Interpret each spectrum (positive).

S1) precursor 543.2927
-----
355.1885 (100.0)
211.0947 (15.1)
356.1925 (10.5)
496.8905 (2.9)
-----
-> Ion C29H44NaO8+, likely [M+Na]+ of C29H44O8; structure open. Elutes at 5.2 min.
Annotated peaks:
211.0947 = C9H16NaO4+
355.1885 = C20H28NaO4+

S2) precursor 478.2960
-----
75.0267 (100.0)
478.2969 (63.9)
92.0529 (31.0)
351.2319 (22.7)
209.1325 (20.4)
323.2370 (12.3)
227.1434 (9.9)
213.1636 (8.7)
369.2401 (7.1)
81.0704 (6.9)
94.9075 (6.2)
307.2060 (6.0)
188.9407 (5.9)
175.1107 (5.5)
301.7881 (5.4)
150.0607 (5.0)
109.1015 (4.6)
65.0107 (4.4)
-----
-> Ion C27H44NO4S+, likely [M+H]+ of C27H43NO4S; structure open. Likely class: Steroids and steroid derivatives. Elutes at 4.6 min.
Chance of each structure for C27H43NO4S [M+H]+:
CSCCNC(=O)CCC(C)C1CCC2C3C(=O)CC4CC(O)CCC4(C)C3CC(=O)C12C (in silico): 0.19
not listed: 0.81
Annotated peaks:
75.0267 = C3H7S+
81.0704 = C6H9+
92.0529 = C3H10NS+
109.1015 = C8H13+
209.1325 = C16H17+
213.1636 = C16H21+
227.1434 = C16H19O+
323.2370 = C23H31O+
351.2319 = C24H31O2+
478.2969 = C27H44NO4S+ precursor

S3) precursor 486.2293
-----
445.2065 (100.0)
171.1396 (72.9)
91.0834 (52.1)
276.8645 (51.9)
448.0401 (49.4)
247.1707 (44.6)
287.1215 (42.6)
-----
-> Not annotated. Elutes at 5.3 min.

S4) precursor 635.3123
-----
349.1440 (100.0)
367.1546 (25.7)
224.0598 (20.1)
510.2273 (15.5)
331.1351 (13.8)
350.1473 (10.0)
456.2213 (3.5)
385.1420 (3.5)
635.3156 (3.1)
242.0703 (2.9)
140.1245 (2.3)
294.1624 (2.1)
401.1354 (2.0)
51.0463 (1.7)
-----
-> Unassigned. Elutes at 5.2 min.

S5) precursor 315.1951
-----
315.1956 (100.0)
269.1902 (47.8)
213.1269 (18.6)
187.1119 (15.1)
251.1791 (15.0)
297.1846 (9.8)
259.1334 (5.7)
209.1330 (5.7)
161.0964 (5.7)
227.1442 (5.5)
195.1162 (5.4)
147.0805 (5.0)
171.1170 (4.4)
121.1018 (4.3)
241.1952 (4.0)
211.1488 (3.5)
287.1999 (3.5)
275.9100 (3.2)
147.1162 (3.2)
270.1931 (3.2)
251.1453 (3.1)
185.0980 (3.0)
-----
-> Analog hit: 7-oxo-13-epi-pimara-8,15-dien-18-oic acid | C=CC1(C)CCC2=C(C1)C(=O)CC1C(C)(C(=O)O)CCCC21C | [M+H]+ | delta -2.0157 | -H2. So [M+H]+ of C20H26O3. Reads as two fewer hydrogens (one more ring or double bond). The link is tentative. Elutes at 5.0 min.
Annotated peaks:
121.1018 = C9H13+
147.0805 = C10H11O+
147.1162 = C11H15+
161.0964 = C11H13O+
171.1170 = C13H15+
187.1119 = C13H15O+
195.1162 = C15H15+
209.1330 = C16H17+
211.1488 = C16H19+
213.1269 = C15H17O+
227.1442 = C16H19O+
241.1952 = C18H25+
251.1791 = C19H23+
259.1334 = C16H19O3+
269.1902 = C19H25O+
297.1846 = C20H25O2+
315.1956 = C20H27O3+ precursor

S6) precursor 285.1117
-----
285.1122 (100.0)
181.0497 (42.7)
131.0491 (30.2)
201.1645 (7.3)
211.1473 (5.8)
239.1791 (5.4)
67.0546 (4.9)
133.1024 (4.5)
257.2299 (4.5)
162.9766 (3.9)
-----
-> Ion C17H17O4+, likely [M+H]+ of C17H16O4; structure open. Elutes at 5.9 min.
Annotated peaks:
67.0546 = C5H7+
131.0491 = C9H7O+
181.0497 = C9H9O4+
285.1122 = C17H17O4+ precursor

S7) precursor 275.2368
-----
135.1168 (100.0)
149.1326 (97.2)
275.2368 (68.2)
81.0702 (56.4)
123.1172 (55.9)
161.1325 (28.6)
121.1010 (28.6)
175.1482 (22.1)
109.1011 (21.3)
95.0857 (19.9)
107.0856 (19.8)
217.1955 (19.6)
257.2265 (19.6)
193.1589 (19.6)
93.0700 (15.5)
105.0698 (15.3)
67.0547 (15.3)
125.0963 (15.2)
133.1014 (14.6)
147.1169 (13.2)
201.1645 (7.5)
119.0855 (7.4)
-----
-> Ion formula C19H31O+; adduct and structure open. Elutes at 5.9 min.
Annotated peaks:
67.0547 = C5H7+
81.0702 = C6H9+
93.0700 = C7H9+
95.0857 = C7H11+
105.0698 = C8H9+
107.0856 = C8H11+
109.1011 = C8H13+
119.0855 = C9H11+
121.1010 = C9H13+
123.1172 = C9H15+
125.0963 = C8H13O+
133.1014 = C10H13+
135.1168 = C10H15+
147.1169 = C11H15+
149.1326 = C11H17+
161.1325 = C12H17+
175.1482 = C13H19+
193.1589 = C13H21O+
201.1645 = C15H21+
217.1955 = C16H25+
257.2265 = C19H29+
275.2368 = C19H31O+ precursor

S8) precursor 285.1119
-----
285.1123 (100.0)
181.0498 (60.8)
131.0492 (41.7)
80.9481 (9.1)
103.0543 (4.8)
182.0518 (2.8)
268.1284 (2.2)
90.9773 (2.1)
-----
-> Ion C17H17O4+, likely [M+H]+ of C17H16O4; structure open. Likely class: Flavonoids. Elutes at 6.5 min.
Annotated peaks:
103.0543 = C8H7+
131.0492 = C9H7O+
181.0498 = C9H9O4+
285.1123 = C17H17O4+ precursor

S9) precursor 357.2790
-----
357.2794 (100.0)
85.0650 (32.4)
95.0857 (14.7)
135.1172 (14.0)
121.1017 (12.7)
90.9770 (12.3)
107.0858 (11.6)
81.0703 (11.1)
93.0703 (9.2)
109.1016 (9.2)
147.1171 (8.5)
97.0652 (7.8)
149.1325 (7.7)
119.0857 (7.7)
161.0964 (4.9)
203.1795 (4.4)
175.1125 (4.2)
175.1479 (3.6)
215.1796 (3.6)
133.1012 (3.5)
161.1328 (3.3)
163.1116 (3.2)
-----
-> Ion formula C24H37O2+; adduct and structure open. Likely class: Steroids and steroid derivatives. Elutes at 6.6 min.
Chance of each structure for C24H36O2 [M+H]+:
CC(C=CC(=O)O)C1CCC2C3CCC4CC=CCC4(C)C3CCC12C: 0.29
CC#CC1(O)CCC2(C)C(CCC3C2CCC2(C)C(C(C)=O)CCC32)C1: 0.05
CC(=O)C1CCC2C3CCC4(C5CC5)CC(=O)CCC4(C)C3CCC12C: 0.05
not listed: 0.61
Annotated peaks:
81.0703 = C6H9+
85.0650 = C5H9O+
93.0703 = C7H9+
95.0857 = C7H11+
97.0652 = C6H9O+
107.0858 = C8H11+
109.1016 = C8H13+
119.0857 = C9H11+
121.1017 = C9H13+
133.1012 = C10H13+
135.1172 = C10H15+
147.1171 = C11H15+
149.1325 = C11H17+
161.0964 = C11H13O+
161.1328 = C12H17+
163.1116 = C11H15O+
175.1125 = C12H15O+
175.1479 = C13H19+
203.1795 = C15H23+
215.1796 = C16H23+
357.2794 = C24H37O2+ precursor

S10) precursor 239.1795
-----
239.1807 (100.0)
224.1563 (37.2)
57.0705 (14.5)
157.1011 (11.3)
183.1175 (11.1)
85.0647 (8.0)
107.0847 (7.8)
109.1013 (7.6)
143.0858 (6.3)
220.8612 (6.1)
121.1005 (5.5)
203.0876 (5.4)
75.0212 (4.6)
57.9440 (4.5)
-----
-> Best ion formula, uncertain: C18H23+. Elutes at 5.2 min.
Annotated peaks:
57.0705 = C4H9+
107.0847 = C8H11+
109.1013 = C8H13+
121.1005 = C9H13+
143.0858 = C11H11+
157.1011 = C12H13+
183.1175 = C14H15+
224.1563 = C17H20+•
239.1807 = C18H23+ precursor

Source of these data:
Organism or sample type: Rattus norvegicus
MS platform: Q Exactive
Preparation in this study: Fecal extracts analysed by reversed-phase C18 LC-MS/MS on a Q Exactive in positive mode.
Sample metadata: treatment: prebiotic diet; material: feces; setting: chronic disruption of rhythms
Dataset: ONR Primary - Rat - fecal
Accession: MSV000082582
